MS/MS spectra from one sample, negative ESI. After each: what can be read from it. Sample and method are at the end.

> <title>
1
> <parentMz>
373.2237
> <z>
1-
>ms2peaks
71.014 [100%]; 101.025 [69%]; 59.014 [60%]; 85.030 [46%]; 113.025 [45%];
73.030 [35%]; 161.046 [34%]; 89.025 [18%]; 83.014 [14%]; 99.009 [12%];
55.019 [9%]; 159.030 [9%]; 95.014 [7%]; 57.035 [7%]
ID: Likely formula C19H34O7 ([M-H]-, ion C19H33O7-). Likely class: Prenol lipids. Energy setting: 27.5.
Peak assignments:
m/z 55.019 C3H3O-
m/z 57.035 C3H5O-
m/z 59.014 C2H3O2-
m/z 71.014 C3H3O2-
m/z 73.030 C3H5O2-
m/z 83.014 C4H3O2-
m/z 85.030 C4H5O2-
m/z 89.025 C3H5O3-
m/z 95.014 C5H3O2-
m/z 99.009 C4H3O3-
m/z 101.025 C4H5O3-
m/z 113.025 C5H5O3-
m/z 159.030 C6H7O5-
m/z 161.046 C6H9O5-

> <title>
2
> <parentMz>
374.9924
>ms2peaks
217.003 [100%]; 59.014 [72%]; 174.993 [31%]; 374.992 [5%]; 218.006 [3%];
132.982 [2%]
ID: No annotation. Energy setting: 27.5.

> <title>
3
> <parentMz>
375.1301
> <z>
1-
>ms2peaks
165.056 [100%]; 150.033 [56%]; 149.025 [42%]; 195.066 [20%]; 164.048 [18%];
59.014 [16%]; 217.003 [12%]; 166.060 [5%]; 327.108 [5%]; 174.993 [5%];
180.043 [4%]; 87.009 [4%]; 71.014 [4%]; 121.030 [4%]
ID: Composition C16H23O10-; not identified further. Likely class: Organooxygen compounds. Energy setting: 27.5.
Peak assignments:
m/z 59.014 C2H3O2-
m/z 71.014 C3H3O2-
m/z 87.009 C3H3O3-
m/z 121.030 C7H5O2-
m/z 149.025 C8H5O3-
m/z 150.033 C8H6O3-•
m/z 164.048 C9H8O3-•
m/z 165.056 C9H9O3-
m/z 195.066 C10H11O4-
m/z 327.108 C15H19O8- (CH4O2 lost)

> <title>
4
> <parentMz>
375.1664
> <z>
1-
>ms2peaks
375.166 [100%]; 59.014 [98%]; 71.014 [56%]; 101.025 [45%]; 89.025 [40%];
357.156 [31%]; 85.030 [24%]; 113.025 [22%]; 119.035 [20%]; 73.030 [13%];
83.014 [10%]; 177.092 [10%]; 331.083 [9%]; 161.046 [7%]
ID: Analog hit: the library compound | CC1=C(COC2OC(CO)C(O)C(O)C2O)C(C(CO)C(=O)O)CC1 | [M-H]- | delta +14.0157 | +CH2. Formula C17H28O9, [M-H]-. Likely change: one more CH2 (methylated form or homolog). The link is tentative. Energy setting: 27.5.
Peak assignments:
m/z 59.014 C2H3O2-
m/z 71.014 C3H3O2-
m/z 73.030 C3H5O2-
m/z 83.014 C4H3O2-
m/z 85.030 C4H5O2-
m/z 89.025 C3H5O3-
m/z 101.025 C4H5O3-
m/z 113.025 C5H5O3-
m/z 119.035 C4H7O4-
m/z 161.046 C6H9O5-
m/z 177.092 C11H13O2-
m/z 357.156 C17H25O8- (H2O lost)
m/z 375.166 C17H27O9- precursor

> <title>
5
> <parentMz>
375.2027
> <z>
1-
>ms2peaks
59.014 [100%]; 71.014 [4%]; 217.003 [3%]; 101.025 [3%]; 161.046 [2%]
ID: Composition C18H31O8-; not identified further. Energy setting: 27.5.
Peak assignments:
m/z 59.014 C2H3O2-

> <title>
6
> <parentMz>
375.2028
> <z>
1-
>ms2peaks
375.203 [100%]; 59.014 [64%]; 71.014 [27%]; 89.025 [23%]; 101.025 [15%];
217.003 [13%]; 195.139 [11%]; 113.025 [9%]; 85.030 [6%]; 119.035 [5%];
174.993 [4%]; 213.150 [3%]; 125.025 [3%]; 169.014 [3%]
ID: Likely formula C18H32O8 ([M-H]-, ion C18H31O8-). Energy setting: 27.5.
Peak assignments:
m/z 59.014 C2H3O2-
m/z 71.014 C3H3O2-
m/z 85.030 C4H5O2-
m/z 89.025 C3H5O3-
m/z 101.025 C4H5O3-
m/z 113.025 C5H5O3-
m/z 119.035 C4H7O4-
m/z 125.025 C6H5O3-
m/z 169.014 C7H5O5-
m/z 195.139 C12H19O2-
m/z 213.150 C12H21O3-
m/z 375.203 C18H31O8- precursor
Possible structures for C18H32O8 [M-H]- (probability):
25% O=C(O)CCCCCCCC=CCCOC1OC(CO)C(O)C(O)C1O
75% something else

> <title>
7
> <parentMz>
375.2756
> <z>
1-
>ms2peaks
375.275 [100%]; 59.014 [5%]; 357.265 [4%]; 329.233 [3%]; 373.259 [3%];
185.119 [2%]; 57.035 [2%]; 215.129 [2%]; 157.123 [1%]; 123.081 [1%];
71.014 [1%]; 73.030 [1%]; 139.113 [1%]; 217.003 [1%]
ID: Likely formula C20H40O6 ([M-H]-, ion C20H39O6-). Energy setting: 27.5.
Peak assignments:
m/z 57.035 C3H5O-
m/z 59.014 C2H3O2-
m/z 71.014 C3H3O2-
m/z 73.030 C3H5O2-
m/z 123.081 C8H11O-
m/z 139.113 C9H15O-
m/z 157.123 C9H17O2-
m/z 185.119 C10H17O3-
m/z 215.129 C11H19O4-
m/z 329.233 C18H33O5- (C2H6O lost)
m/z 357.265 C20H37O5- (H2O lost)
m/z 375.275 C20H39O6- precursor

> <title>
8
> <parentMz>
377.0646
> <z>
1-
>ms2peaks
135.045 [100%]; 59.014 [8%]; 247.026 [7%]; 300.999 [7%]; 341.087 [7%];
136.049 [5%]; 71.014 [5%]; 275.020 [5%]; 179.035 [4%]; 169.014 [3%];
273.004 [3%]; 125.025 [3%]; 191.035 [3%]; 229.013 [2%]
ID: Likely formula C15H18O9 ([M+Cl]-, ion C15H18ClO9-). Energy setting: 27.5.
Peak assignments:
m/z 59.014 C2H3O2-
m/z 71.014 C3H3O2-
m/z 135.045 C8H7O2-
m/z 247.026 C12H7O6-
m/z 341.087 C15H17O9- (HCl lost)

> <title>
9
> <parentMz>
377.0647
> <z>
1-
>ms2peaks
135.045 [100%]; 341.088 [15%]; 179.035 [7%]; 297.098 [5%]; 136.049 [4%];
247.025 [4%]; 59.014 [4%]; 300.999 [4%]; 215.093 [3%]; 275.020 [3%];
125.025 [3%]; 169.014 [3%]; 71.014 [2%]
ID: Likely formula C15H18O9 ([M+Cl]-, ion C15H18ClO9-). Energy setting: 27.5.
Peak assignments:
m/z 135.045 C8H7O2-
m/z 179.035 C9H7O4-
m/z 247.025 C12H7O6-
m/z 297.098 C14H17O7- (CHClO2 lost)
m/z 341.088 C15H17O9- (HCl lost)

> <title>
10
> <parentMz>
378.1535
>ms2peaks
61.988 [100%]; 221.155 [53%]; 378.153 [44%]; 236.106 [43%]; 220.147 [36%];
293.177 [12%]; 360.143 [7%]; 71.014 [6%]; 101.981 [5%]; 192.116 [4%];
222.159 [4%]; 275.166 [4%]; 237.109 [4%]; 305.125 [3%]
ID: Unknown. Energy setting: 27.5.

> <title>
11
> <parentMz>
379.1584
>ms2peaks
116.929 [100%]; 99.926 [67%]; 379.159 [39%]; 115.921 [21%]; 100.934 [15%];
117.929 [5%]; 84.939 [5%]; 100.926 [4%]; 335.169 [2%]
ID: Unassigned. Energy setting: 27.5.

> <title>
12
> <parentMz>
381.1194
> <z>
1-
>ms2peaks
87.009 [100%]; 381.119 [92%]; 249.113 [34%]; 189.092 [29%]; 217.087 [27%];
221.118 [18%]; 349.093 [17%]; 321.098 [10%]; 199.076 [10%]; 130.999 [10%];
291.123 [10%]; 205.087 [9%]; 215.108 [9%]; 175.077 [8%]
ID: Composition C18H21O9-; not identified further. Energy setting: 27.5.
Peak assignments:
m/z 87.009 C3H3O3-
m/z 130.999 C4H3O5-
m/z 175.077 C11H11O2-
m/z 189.092 C12H13O2-
m/z 199.076 C13H11O2-
m/z 205.087 C12H13O3-
m/z 215.108 C14H15O2-
m/z 217.087 C13H13O3-
m/z 221.118 C13H17O3-
m/z 249.113 C14H17O4-
m/z 291.123 C16H19O5- (C2H2O4 lost)
m/z 321.098 C16H17O7- (C2H4O2 lost)
m/z 349.093 C17H17O8- (CH4O lost)
m/z 381.119 C18H21O9- precursor

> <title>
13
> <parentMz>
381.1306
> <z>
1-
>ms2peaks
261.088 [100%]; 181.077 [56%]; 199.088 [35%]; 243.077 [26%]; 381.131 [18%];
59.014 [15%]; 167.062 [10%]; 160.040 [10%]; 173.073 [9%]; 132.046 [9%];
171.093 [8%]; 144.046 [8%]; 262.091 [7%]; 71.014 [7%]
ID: Likely formula C17H22N2O8 ([M-H]-, ion C17H21N2O8-). Energy setting: 27.5.
Peak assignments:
m/z 59.014 C2H3O2-
m/z 71.014 C3H3O2-
m/z 132.046 C8H6NO-
m/z 144.046 C9H6NO-
m/z 160.040 C9H6NO2-
m/z 167.062 C11H7N2-
m/z 171.093 C11H11N2-
m/z 173.073 C10H9N2O-
m/z 181.077 C12H9N2-
m/z 199.088 C12H11N2O-
m/z 243.077 C13H11N2O3-
m/z 261.088 C13H13N2O4-
m/z 381.131 C17H21N2O8- precursor
Possible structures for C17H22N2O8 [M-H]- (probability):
16% NC(Cc1c(C2(O)OC(CO)C(O)C(O)C2O)[nH]c2ccccc12)C(=O)O
84% something else

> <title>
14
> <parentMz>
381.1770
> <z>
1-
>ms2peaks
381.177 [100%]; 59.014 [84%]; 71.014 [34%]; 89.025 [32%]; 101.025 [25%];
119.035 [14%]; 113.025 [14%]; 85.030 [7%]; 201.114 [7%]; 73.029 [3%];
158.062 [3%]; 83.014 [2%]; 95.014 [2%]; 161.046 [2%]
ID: Composition C16H29O10-; not identified further. Energy setting: 27.5.
Peak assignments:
m/z 59.014 C2H3O2-
m/z 71.014 C3H3O2-
m/z 85.030 C4H5O2-
m/z 89.025 C3H5O3-
m/z 101.025 C4H5O3-
m/z 113.025 C5H5O3-
m/z 119.035 C4H7O4-
m/z 201.114 C10H17O4-
m/z 381.177 C16H29O10- precursor

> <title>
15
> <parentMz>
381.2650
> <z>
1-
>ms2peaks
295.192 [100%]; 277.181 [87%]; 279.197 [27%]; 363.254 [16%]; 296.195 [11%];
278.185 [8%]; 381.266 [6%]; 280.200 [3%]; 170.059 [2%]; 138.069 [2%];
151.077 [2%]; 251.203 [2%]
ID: Likely formula C22H38O5 ([M-H]-, ion C22H37O5-). Likely class: Fatty Acyls. Energy setting: 27.5.
Peak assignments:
m/z 277.181 C17H25O3-
m/z 279.197 C17H27O3-
m/z 295.192 C17H27O4- (C5H10O lost)
m/z 363.254 C22H35O4- (H2O lost)
m/z 381.266 C22H37O5- precursor

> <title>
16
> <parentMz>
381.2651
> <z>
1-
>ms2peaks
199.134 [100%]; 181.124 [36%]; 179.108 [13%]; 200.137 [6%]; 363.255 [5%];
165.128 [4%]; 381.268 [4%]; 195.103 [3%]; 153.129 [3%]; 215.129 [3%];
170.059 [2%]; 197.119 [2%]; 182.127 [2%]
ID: Composition C22H37O5-; not identified further. Energy setting: 27.5.
Peak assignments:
m/z 165.128 C11H17O-
m/z 179.108 C11H15O2-
m/z 181.124 C11H17O2-
m/z 199.134 C11H19O3-
m/z 363.255 C22H35O4- (H2O lost)
m/z 381.268 C22H37O5- precursor

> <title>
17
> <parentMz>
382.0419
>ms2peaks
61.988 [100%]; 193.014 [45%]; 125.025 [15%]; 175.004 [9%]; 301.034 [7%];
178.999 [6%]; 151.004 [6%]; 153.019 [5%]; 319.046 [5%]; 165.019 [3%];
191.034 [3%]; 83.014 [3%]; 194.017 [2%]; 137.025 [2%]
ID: Not annotated. Energy setting: 27.5.

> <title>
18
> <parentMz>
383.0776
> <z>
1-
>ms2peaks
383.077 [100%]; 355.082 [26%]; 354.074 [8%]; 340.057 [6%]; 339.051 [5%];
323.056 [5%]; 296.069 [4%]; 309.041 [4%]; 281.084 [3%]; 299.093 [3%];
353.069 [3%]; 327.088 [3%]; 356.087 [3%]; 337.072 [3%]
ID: Composition C20H15O8-; not identified further. Energy setting: 27.5.
Peak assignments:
m/z 296.069 C17H12O5-•
m/z 299.093 C17H15O5- (C3O3 lost)
m/z 309.041 C17H9O6- (C3H6O2 lost)
m/z 323.056 C18H11O6- (C2H4O2 lost)
m/z 327.088 C18H15O6- (C2O2 lost)
m/z 337.072 C19H13O6- (CH2O2 lost)
m/z 339.051 C18H11O7- (C2H4O lost)
m/z 354.074 C19H14O7-•
m/z 355.082 C19H15O7- (CO lost)
m/z 383.077 C20H15O8- precursor

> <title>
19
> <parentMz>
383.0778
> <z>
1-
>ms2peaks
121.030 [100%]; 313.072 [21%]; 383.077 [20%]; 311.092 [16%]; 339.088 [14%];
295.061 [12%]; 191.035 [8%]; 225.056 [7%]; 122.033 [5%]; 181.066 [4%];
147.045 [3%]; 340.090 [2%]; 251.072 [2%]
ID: Composition C20H15O8-; not identified further. Energy setting: 27.5.
Peak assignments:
m/z 121.030 C7H5O2-
m/z 191.035 C10H7O4-
m/z 225.056 C14H9O3-
m/z 295.061 C17H11O5- (C3H4O3 lost)
m/z 311.092 C18H15O5- (C2O3 lost)
m/z 313.072 C17H13O6- (C3H2O2 lost)
m/z 339.088 C19H15O6- (CO2 lost)
m/z 383.077 C20H15O8- precursor

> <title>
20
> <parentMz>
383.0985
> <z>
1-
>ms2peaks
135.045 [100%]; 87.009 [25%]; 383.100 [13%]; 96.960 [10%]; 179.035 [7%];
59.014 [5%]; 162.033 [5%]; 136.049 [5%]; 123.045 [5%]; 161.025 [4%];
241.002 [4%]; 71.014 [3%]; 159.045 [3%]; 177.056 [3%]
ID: Likely formula C17H20O10 ([M-H]-, ion C17H19O10-). Energy setting: 27.5.
Peak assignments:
m/z 59.014 C2H3O2-
m/z 87.009 C3H3O3-
m/z 123.045 C7H7O2-
m/z 135.045 C8H7O2-
m/z 179.035 C9H7O4-
m/z 383.100 C17H19O10- precursor

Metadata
Organism listed for the study: Stachyurus yunnanensis
MS platform: Q Exactive
Dataset: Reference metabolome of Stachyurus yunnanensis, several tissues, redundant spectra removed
